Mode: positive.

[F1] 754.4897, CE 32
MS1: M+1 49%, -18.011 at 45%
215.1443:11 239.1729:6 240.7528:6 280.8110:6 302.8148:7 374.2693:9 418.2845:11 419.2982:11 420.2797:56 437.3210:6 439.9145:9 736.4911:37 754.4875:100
Not annotated. Observed at 14.3 min.

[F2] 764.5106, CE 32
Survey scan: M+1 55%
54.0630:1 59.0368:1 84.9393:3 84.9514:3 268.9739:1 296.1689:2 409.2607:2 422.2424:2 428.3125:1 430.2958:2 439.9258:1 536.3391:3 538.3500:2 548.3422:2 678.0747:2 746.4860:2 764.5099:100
Not annotated. Observed at 14.2 min.

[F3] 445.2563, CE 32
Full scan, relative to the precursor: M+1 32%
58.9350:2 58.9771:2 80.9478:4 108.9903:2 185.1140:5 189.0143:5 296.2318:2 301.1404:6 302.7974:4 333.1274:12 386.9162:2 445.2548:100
No confident match or formula. Observed at 14.7 min.

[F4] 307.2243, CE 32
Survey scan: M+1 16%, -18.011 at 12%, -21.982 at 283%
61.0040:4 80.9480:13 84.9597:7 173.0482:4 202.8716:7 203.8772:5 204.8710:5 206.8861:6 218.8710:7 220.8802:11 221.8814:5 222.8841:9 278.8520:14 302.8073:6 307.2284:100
Not annotated. Observed at 14.6 min.

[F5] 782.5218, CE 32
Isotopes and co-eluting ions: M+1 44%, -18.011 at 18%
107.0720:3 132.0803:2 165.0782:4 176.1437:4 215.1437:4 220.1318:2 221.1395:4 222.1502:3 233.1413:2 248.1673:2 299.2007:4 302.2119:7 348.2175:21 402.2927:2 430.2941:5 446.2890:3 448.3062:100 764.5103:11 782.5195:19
No annotation. Observed at 14.2 min.

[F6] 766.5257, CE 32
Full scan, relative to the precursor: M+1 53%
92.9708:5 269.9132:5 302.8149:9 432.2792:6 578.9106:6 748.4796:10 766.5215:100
Not annotated. Observed at 14.1 min.

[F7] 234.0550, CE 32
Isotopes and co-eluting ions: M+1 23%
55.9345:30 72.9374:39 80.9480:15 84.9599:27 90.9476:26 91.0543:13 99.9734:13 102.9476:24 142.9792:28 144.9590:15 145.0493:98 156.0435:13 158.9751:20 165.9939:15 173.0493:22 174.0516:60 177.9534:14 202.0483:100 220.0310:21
Unknown. Observed at 14.3 min.

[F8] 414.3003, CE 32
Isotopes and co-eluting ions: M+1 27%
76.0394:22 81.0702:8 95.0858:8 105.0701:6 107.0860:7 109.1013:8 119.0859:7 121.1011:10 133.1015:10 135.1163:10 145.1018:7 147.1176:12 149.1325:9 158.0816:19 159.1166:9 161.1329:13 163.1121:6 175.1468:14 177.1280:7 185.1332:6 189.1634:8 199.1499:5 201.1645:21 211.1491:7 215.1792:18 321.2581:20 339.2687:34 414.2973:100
Not annotated. Observed at 14.1 min.

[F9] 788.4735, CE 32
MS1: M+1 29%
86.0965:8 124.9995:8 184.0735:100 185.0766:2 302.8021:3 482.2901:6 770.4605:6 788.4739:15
No annotation. Observed at 14.2 min.

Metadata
Organism or sample type: Homo sapiens
Instrument: Thermo Q Exactive HF-X Orbitrap
Birth outcome: Live birth
Clinical group: low semen quality
Material: seminal plasma
Sample: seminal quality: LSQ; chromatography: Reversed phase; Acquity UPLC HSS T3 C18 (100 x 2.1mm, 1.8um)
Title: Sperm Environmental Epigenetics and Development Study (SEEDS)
